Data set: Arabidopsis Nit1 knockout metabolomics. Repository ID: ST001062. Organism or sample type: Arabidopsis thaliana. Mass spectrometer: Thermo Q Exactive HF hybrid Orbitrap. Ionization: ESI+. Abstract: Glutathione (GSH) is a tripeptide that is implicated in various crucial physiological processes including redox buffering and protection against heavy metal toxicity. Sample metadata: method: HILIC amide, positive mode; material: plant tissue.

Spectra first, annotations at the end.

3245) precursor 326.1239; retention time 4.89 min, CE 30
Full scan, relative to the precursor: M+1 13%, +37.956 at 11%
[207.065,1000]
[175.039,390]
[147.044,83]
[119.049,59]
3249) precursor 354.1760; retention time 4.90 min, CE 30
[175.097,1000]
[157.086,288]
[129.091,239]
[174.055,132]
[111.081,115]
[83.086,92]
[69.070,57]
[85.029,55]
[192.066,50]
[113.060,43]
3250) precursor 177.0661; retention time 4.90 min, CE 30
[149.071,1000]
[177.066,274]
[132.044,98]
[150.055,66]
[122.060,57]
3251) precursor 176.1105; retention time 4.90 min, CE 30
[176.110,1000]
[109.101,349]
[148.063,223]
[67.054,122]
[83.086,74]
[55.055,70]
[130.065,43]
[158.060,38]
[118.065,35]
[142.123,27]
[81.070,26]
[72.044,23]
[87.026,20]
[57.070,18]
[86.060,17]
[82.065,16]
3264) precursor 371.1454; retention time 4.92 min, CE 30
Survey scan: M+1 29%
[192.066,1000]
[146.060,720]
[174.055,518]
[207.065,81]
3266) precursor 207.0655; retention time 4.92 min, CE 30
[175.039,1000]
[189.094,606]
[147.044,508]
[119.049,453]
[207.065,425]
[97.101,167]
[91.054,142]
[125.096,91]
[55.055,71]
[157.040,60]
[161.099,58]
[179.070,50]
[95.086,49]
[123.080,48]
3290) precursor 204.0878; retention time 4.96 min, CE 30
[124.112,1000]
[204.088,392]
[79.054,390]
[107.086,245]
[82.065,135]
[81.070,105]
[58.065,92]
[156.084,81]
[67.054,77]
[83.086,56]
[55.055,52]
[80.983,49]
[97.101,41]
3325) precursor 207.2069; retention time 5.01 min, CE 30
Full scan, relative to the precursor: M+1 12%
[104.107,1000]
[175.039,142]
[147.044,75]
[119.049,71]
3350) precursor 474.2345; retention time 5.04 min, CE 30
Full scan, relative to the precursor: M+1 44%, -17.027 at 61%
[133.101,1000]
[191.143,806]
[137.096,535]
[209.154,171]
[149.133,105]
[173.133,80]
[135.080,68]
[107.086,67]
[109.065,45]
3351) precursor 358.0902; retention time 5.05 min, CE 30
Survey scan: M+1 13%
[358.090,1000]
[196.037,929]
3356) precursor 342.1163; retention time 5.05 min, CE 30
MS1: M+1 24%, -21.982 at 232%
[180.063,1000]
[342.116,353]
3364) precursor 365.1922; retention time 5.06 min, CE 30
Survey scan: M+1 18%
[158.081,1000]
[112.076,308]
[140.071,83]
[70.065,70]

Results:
3245 (326.1239): Main product ions: 207.065 C11H11O4+, 175.039 C10H7O3+, 147.044 C9H7O2+, 119.049 C8H7O+. The ion is C15H20NO7+.
3249 (354.1760): Ion C14H28NO9+, likely [M+NH4]+ of C14H24O9; structure open.
3250 (177.0661): Ion C9H9N2O2+, likely [M+H]+ of C9H8N2O2; structure open. Class: Indoles and derivatives.
Possible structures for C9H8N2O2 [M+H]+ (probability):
N-(5-hydroxy-1H-indol-3-yl)formamide, O=CNc1c[nH]c2ccc(O)cc12 (0.48)
N-(4-hydroxy-1H-indol-3-yl)formamide, O=CNc1c[nH]c2cccc(O)c12 (0.04)
other (0.48)
3251 (176.1105): The ion is C8H18NOS+.
3264 (371.1454): Peaks explained: 207.065 C11H11O4+, 192.066 C10H10NO3+, 174.055 C10H8NO2+, 146.060 C9H8NO+. Ion C16H23N2O8+, likely [M+NH4]+ of C16H19NO8; structure open.
Possible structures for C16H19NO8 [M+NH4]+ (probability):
2-oxindole-3-acetyl-glucose, O=C(CC1C(=O)Nc2ccccc21)OC1OC(CO)C(O)C(O)C1O (0.35)
O=C(O)Cc1cn(OC2OC(CO)C(O)C(O)C2O)c2ccccc12 (0.03)
O=C(O)CC1C(=O)N(C2OC(CO)C(O)C(O)C2O)c2ccccc21 (0.03)
other (0.59)
3266 (207.0655): Sinapic acid, COc1cc(C=CC(=O)O)cc(OC)c1O or a close isomer (C11H12O5, [M+H-H2O]+).
Possible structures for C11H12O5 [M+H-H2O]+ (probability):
Sinapic acid, COc1cc(C=CC(=O)O)cc(OC)c1O (0.21)
other (0.79)
3290 (204.0878): Fragment formulas: 124.112 C8H14N+, 107.086 C8H11+, 82.065 C5H8N+, 81.070 C6H9+, 79.054 C6H7+, 58.065 C3H8N+. Ion C9H18NS2+; neutral C9H17NS2, RDBE 2; structure open.
3325 (207.2069): The ion is C10H27N2O2+.
3350 (474.2345): Ion C22H36NO10+, likely [M+NH4]+ of C22H32O10; structure open.
Possible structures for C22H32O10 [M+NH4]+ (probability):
CC1=CC(=O)CC(C)(C)C1C=CC(C)OC1OC(COC(=O)CC(=O)O)C(O)C(O)C1O (in silico) (0.18)
other (0.82)
3351 (358.0902): Ion C13H21KNO8+, likely [M+K]+ of C13H21NO8; structure open. Class: Carboxylic acids and derivatives. This ion alone may not settle the call.
3356 (342.1163): Ion C13H21NNaO8+, likely [M+Na]+ of C13H21NO8; structure open. Class: Carboxylic acids and derivatives. This ion alone may not settle the call.
3364 (365.1922): Best ion formula, uncertain: C15H29N2O8+. Class: Carboxylic acids and derivatives.
